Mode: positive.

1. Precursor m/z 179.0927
179.0930:25[C8H11N4O+ (precursor)] 162.1029:6 161.0822:4[C8H9N4+ loss of H2O] 138.1024:8 137.0822:100[C6H9N4+ loss of C2H2O] 136.0870:6[C7H10N3+ loss of HNCO] 120.0557:5[C6H6N3+ loss of C2H5NO] 111.0917:3 110.0714:4 97.0761:5[C5H9N2+ loss of C3H2N2O] 96.0556:3 95.0604:22[C5H7N2+ loss of C3H4N2O]
-> Composition C8H11N4O+; not identified further. Observed at 662 s.

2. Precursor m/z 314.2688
297.2427:26[C18H33O3+ loss of NH3] 279.2319:85[C18H31O2+ loss of H2O + NH3] 261.2217:8[C18H29O+ loss of 2 H2O + NH3] 243.2106:3 221.1902:48[C15H25O+ loss of C3H11NO2] 203.1798:4[C15H23+] 155.1427:9[C10H19O+] 147.1168:5[C11H15+] 141.1276:4[C9H17O+] 133.1013:4 123.1168:3 121.1011:7[C9H13+] 109.1011:6[C8H13+] 109.0649:14[C7H9O+] 107.0854:4 99.0439:3 97.0649:3 95.0856:13[C7H11+] 95.0492:100[C6H7O+] 85.1014:4[C6H13+] 83.0857:4 81.0701:13[C6H9+]
-> Composition C18H36NO3+; not identified further. Observed at 640 s.

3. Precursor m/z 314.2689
297.2425:27[C18H33O3+ loss of NH3] 279.2320:62[C18H31O2+ loss of H2O + NH3] 261.2220:5[C18H29O+ loss of 2 H2O + NH3] 221.1902:37[C15H25O+ loss of C3H11NO2] 203.1798:3 169.1588:5[C11H21O+] 109.1014:3 95.0856:7[C7H11+] 95.0492:100[C6H7O+] 81.0701:5[C6H9+]
-> Composition C18H36NO3+; not identified further. Observed at 648 s.

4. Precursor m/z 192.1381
192.1386:84[C12H18NO+ (precursor)] 175.0981:6 151.0980:9 150.1028:4 149.0822:5 119.0492:100[C8H7O+ loss of C4H11N] 112.0869:4 111.0793:3 110.0714:5 109.0761:4 100.0757:6[C5H10NO+ loss of C7H8]
-> Composition C12H18NO+; not identified further. Observed at 661 s.

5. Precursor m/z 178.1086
178.1087:80[C8H12N5+ (precursor)] 161.0823:67[C8H9N4+ loss of NH3] 154.0980:7 151.0975:8[C7H11N4+ loss of HCN] 138.0899:4 138.0665:3 137.0822:100[C6H9N4+ loss of C2H3N] 136.0870:42[C7H10N3+ loss of CH2N2] 135.0663:12[C6H7N4+ loss of C2H5N] 134.0713:4 124.0871:7[C6H10N3+ loss of C2H2N2] 122.0713:8[C6H8N3+ loss of C2H4N2] 121.0633:6 120.0558:13[C6H6N3+ loss of C2H6N2] 112.0869:4[C5H10N3+ loss of C3H2N2] 111.0918:8[C6H11N2+ loss of C2HN3] 111.0792:3 110.0714:38[C5H8N3+ loss of C3H4N2] 109.0762:10[C6H9N2+ loss of C2H3N3] 96.0557:24[C4H6N3+ loss of C4H6N2] 95.0605:29[C5H7N2+ loss of C3H5N3] 93.0447:3
-> Composition C8H12N5+; not identified further. Observed at 657 s.

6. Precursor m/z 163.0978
163.0979:94[C8H11N4+ (precursor)] 146.0714:4 140.0819:30 136.0870:21[C7H10N3+ loss of HCN] 123.0791:44[C6H9N3+•] 122.0714:100[C6H8N3+ loss of C2H3N] 121.0760:5[C7H9N2+ loss of CH2N2] 98.0714:4[C4H8N3+ loss of C4H3N] 97.0761:16[C5H9N2+ loss of C3H2N2] 95.0604:10[C5H7N2+ loss of C3H4N2] 82.0528:41 81.0450:35[C4H5N2+ loss of C4H6N2]
-> Composition C8H11N4+; not identified further. Observed at 665 s.

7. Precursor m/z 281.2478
263.2372:9[C18H31O+ loss of H2O] 245.2266:9[C18H29+ loss of 2 H2O] 239.2369:14[C16H31O+ loss of C2H2O] 238.2532:6 223.2057:21[C15H27O+ loss of C3H6O] 221.2265:15[C16H29+ loss of C2H4O2] 211.1807:7 169.1588:46[C11H21O+] 151.1482:10[C11H19+] 123.1169:12[C9H15+] 109.1013:43[C8H13+] 99.0441:11[C5H7O2+] 97.1012:8[C7H13+] 97.0649:36[C6H9O+] 95.0856:100[C7H11+] 95.0492:6[C6H7O+] 93.0700:6[C7H9+] 85.1013:32[C6H13+] 85.0286:6[C4H5O2+] 83.0857:15[C6H11+] 81.0701:35[C6H9+] 79.0545:6[C6H7+]
-> Composition C18H33O2+; not identified further. Observed at 634 s.

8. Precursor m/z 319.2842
193.8881:7 173.0299:6 151.0965:33[C6H15O4+] 133.0858:18 123.0802:10[C8H11O+] 89.0598:100 85.1013:16[C6H13+]
-> Composition C18H39O4+; not identified further. Observed at 662 s.

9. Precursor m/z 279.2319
279.2315:7[C18H31O2+ (precursor)] 221.1901:17[C15H25O+ loss of C3H6O] 149.0235:11 99.0441:4[C5H7O2+] 95.0856:4 95.0492:100[C6H7O+] 81.0701:3
-> Composition C18H31O2+; not identified further. Observed at 648 s.

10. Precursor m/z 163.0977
163.0979:98[C8H11N4+ (precursor)] 146.0713:5[C8H8N3+ loss of NH3] 140.0819:31 136.0870:21[C7H10N3+ loss of HCN] 123.0791:39[C6H9N3+•] 122.0714:100[C6H8N3+ loss of C2H3N] 121.0761:7[C7H9N2+ loss of CH2N2] 120.0558:3 110.0714:3 98.0716:4 97.0762:14[C5H9N2+ loss of C3H2N2] 95.0604:10[C5H7N2+ loss of C3H4N2] 82.0528:36 81.0449:35[C4H5N2+ loss of C4H6N2]
-> Composition C8H11N4+; not identified further. Observed at 653 s.

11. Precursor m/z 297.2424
297.2443:6[C18H33O3+ (precursor)] 279.2318:38[C18H31O2+ loss of H2O] 254.2843:5 221.1901:35[C15H25O+ loss of C3H8O2] 203.1794:5[C15H23+ loss of C3H10O3] 149.0963:10[C10H13O+] 135.1171:5[C10H15+] 133.1011:8[C10H13+] 121.1012:8[C9H13+] 109.1012:7[C8H13+] 109.0648:8[C7H9O+] 107.0855:9[C8H11+] 99.0443:5[C5H7O2+] 97.1011:8[C7H13+] 95.0856:15[C7H11+] 95.0492:100[C6H7O+] 93.0699:7[C7H9+] 85.1013:8[C6H13+] 83.0857:11[C6H11+] 81.0701:14[C6H9+] 81.0338:5[C5H5O+] 79.0545:5[C6H7+]
-> Composition C18H33O3+; not identified further. Observed at 641 s.

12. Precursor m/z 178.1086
178.1086:81[C8H12N5+ (precursor)] 161.0822:72[C8H9N4+ loss of NH3] 154.0974:7 151.0977:7[C7H11N4+ loss of HCN] 138.0897:4 137.0823:100[C6H9N4+ loss of C2H3N] 136.0869:41[C7H10N3+ loss of CH2N2] 135.0663:8[C6H7N4+ loss of C2H5N] 124.0870:7[C6H10N3+ loss of C2H2N2] 122.0712:8[C6H8N3+ loss of C2H4N2] 121.0636:6 120.0557:15[C6H6N3+ loss of C2H6N2] 112.0872:4 111.0918:6[C6H11N2+ loss of C2HN3] 111.0794:4 110.0714:29[C5H8N3+ loss of C3H4N2] 109.0762:6[C6H9N2+ loss of C2H3N3] 98.0712:4[C4H8N3+ loss of C4H4N2] 96.0556:21[C4H6N3+ loss of C4H6N2] 95.0604:28[C5H7N2+ loss of C3H5N3]
-> Composition C8H12N5+; not identified further. Observed at 663 s.

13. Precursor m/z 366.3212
349.2950:38[C19H41O5+ loss of NH3] 325.2856:64 307.2744:12 205.0493:16 195.1229:58[C8H19O5+] 184.8894:7 177.1117:7 151.0964:11[C6H15O4+] 150.0266:5 149.0235:22 133.0862:45 89.0599:100 85.1013:43[C6H13+] 82.1036:4 81.0701:7[C6H9+]
-> C19H44NO5+; most likely C19H40O5 as [M+NH4]+. No structure assigned. Observed at 646 s.
Candidates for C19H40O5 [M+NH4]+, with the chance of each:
2-[2-[2-(2-undecoxyethoxy)ethoxy]ethoxy]ethanol, CCCCCCCCCCCOCCOCCOCCOCCO (0.10)
something else (0.90)

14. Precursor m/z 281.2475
245.2269:8[C18H29+ loss of 2 H2O] 238.2533:34 223.2067:7[C15H27O+ loss of C3H6O] 221.2268:6[C16H29+ loss of C2H4O2] 205.1959:14[C15H25+ loss of C3H8O2] 197.1649:38 140.1075:10 135.1176:6[C10H15+] 123.1173:12[C9H15+] 121.1016:14[C9H13+] 113.0600:9[C6H9O2+] 109.1014:25[C8H13+] 107.0858:11[C8H11+] 99.0442:7[C5H7O2+] 97.1016:11[C7H13+] 95.0856:38[C7H11+] 93.0701:7[C7H9+] 85.1015:6[C6H13+] 85.0650:7[C5H9O+] 85.0286:100[C4H5O2+] 83.0859:13[C6H11+] 81.0701:22[C6H9+]
-> Composition C18H33O2+; not identified further. Observed at 656 s.
Candidates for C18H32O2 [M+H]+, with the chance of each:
CCCCCCCCCCCCC1CC(=O)C=C(C)O1 (in silico) (0.13)
5,5-dihexylcyclohexane-1,3-dione, CCCCCCC1(CCCCCC)CC(=O)CC(=O)C1 (0.07)
something else (0.80)

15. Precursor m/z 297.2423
279.2321:15[C18H31O2+ loss of H2O] 221.1902:24[C15H25O+ loss of C3H8O2] 203.1798:3 153.0913:4 99.0441:3 95.0856:5[C7H11+] 95.0492:100[C6H7O+] 81.0701:4
-> Composition C18H33O3+; not identified further. Observed at 647 s.

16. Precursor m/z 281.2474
263.2374:8[C18H31O+ loss of H2O] 245.2265:20[C18H29+ loss of 2 H2O] 238.2532:16 221.2265:13[C16H29+ loss of C2H4O2] 205.1951:16[C15H25+ loss of C3H8O2] 137.1327:8[C10H17+] 135.1168:11[C10H15+] 133.1013:7[C10H13+] 127.0754:19[C7H11O2+] 123.1169:15[C9H15+] 121.1012:11[C9H13+] 109.1013:25[C8H13+] 107.0856:11[C8H11+] 105.0700:6[C8H9+] 99.0441:100[C5H7O2+] 97.0649:7[C6H9O+] 95.0856:32[C7H11+] 93.0700:12[C7H9+] 85.0650:6[C5H9O+] 85.0286:16[C4H5O2+] 83.0857:8[C6H11+] 81.0701:27[C6H9+]
-> Composition C18H33O2+; not identified further. Observed at 639 s.

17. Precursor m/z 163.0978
163.0979:90[C8H11N4+ (precursor)] 146.0713:4[C8H8N3+ loss of NH3] 140.0818:36 136.0869:18[C7H10N3+ loss of HCN] 123.0791:42[C6H9N3+•] 122.0713:100[C6H8N3+ loss of C2H3N] 121.0761:5[C7H9N2+ loss of CH2N2] 98.0713:3 97.0761:16[C5H9N2+ loss of C3H2N2] 95.0605:10[C5H7N2+ loss of C3H4N2] 82.0527:36 81.0449:33[C4H5N2+ loss of C4H6N2]
-> Composition C8H11N4+; not identified further. Observed at 659 s.

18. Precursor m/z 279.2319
279.2314:69[C18H31O2+ (precursor)] 261.2219:18[C18H29O+ loss of H2O] 221.1903:50[C15H25O+ loss of C3H6O] 184.8889:7 155.1429:11[C10H19O+] 149.0237:12 135.1170:13[C10H15+] 127.1120:7[C8H15O+] 123.1167:7[C9H15+] 121.1012:14[C9H13+] 119.0856:9[C9H11+] 109.1012:13[C8H13+] 109.0649:33[C7H9O+] 107.0859:12[C8H11+] 99.0441:10[C5H7O2+] 97.0649:8[C6H9O+] 95.0857:28[C7H11+] 95.0492:100[C6H7O+] 93.0702:12[C7H9+] 85.1012:7[C6H13+] 81.0701:30[C6H9+] 80.9479:13
-> Composition C18H31O2+; not identified further. Observed at 635 s.

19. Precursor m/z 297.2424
297.2419:7[C18H33O3+ (precursor)] 279.2322:74[C18H31O2+ loss of H2O] 261.2221:14[C18H29O+ loss of 2 H2O] 221.1903:48[C15H25O+ loss of C3H8O2] 155.1430:8[C10H19O+] 147.1171:9[C11H15+] 135.1168:12[C10H15+] 133.1012:9[C10H13+] 123.1169:10[C9H15+] 121.1013:13[C9H13+] 119.0856:8[C9H11+] 109.1013:12[C8H13+] 109.0650:24[C7H9O+] 107.0857:12[C8H11+] 99.0442:7[C5H7O2+] 97.1012:10[C7H13+] 95.0856:33[C7H11+] 95.0492:100[C6H7O+] 93.0701:12[C7H9+] 85.1014:7[C6H13+] 83.0857:17[C6H11+] 81.0701:29[C6H9+]
-> Composition C18H33O3+; not identified further. Observed at 635 s.

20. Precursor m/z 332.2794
183.1745:25[C12H23O+] 163.1122:15[C11H15O+] 149.0959:14[C10H13O+] 135.1166:20[C10H15+] 133.1012:22[C10H13+] 123.1170:17[C9H15+] 121.1014:33[C9H13+] 119.0857:24[C9H11+] 109.1012:31[C8H13+] 109.0650:31[C7H9O+] 107.0855:26[C8H11+] 99.0442:30[C5H7O2+] 95.0857:81[C7H11+] 95.0492:32[C6H7O+] 93.0700:29[C7H9+] 85.1015:16[C6H13+] 85.0651:24[C5H9O+] 85.0284:17[C4H5O2+] 83.0859:15[C6H11+] 81.0701:100[C6H9+] 81.0337:24[C5H5O+] 79.0544:18[C6H7+]
-> C18H38NO4+; most likely C18H34O4 as [M+NH4]+. No structure assigned. Observed at 637 s.

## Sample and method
Acquired on: Q Exactive
Study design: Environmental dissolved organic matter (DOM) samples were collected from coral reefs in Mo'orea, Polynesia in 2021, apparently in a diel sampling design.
Run type: blank
Title: Moorea2021 Diel PearlJam Recharge
Tags: Coral reefs, DOM
Accession: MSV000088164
